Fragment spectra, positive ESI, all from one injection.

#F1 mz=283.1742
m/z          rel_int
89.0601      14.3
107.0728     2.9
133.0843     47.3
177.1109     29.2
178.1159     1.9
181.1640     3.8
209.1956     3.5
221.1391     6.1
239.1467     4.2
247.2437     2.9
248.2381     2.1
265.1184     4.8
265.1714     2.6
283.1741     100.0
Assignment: Best structure, with high confidence: Hexaethylene glycol, OCCOCCOCCOCCOCCOCCO (C12H26O7, [M+H]+). (p = 0.92). Observed at 2.1 min.
Fragment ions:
89.0601 = C4H9O2+ (piece *CCOCCO)
133.0843 = C6H13O3+ (piece *CCOCCOCCO)
177.1109 = C8H17O4+ (piece *CCOCCOCCOCCO)
221.1391 = C10H21O5+ (piece *CCOCCOCCOCCOCCO)
239.1467 = C10H23O6+ (loss of C2H4O)
283.1741 = C12H27O7+ (precursor)
Chance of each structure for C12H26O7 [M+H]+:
Hexaethylene glycol, OCCOCCOCCOCCOCCOCCO (92%)
other (8%)

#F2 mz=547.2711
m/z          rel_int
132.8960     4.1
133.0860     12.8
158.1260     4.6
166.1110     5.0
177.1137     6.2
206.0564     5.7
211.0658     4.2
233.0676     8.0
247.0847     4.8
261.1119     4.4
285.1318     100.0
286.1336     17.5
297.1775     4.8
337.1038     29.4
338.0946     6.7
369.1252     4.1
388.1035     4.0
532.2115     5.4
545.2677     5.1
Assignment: Ion C24H44NaO12+, likely [2M+Na]+ of C12H22O6; structure open. Another ion of the same compound would help confirm this. (p = 0.91). Observed at 3.0 min.
Fragment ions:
133.0860 = C6H13O3+
177.1137 = C8H17O4+
233.0676 = C9H13O7+

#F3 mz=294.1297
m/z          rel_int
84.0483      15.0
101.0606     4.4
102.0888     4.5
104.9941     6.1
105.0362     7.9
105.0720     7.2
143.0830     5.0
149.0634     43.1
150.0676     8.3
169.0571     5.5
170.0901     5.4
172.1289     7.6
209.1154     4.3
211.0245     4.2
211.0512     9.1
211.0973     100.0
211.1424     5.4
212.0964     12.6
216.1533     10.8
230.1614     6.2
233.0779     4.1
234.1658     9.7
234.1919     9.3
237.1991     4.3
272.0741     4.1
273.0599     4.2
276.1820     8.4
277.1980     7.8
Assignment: Composition C13H21NNaO5+; not identified further. Another ion of the same compound would help confirm this. (p = 0.96). Observed at 3.5 min.
Fragment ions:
101.0606 = C5H9O2+
104.9941 = C4H2NaO2+
211.0973 = C11H15O4+ (loss of C2H6NNaO)
233.0779 = C11H14NaO4+ (loss of C2H7NO)

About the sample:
Species: Homo sapiens
MS platform: maXis
Extract: 80% methanol
Clinical group: deceased
Method: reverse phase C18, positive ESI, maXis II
Treatment: decomposition of donor body outdoors
Material: skin swab
Dataset: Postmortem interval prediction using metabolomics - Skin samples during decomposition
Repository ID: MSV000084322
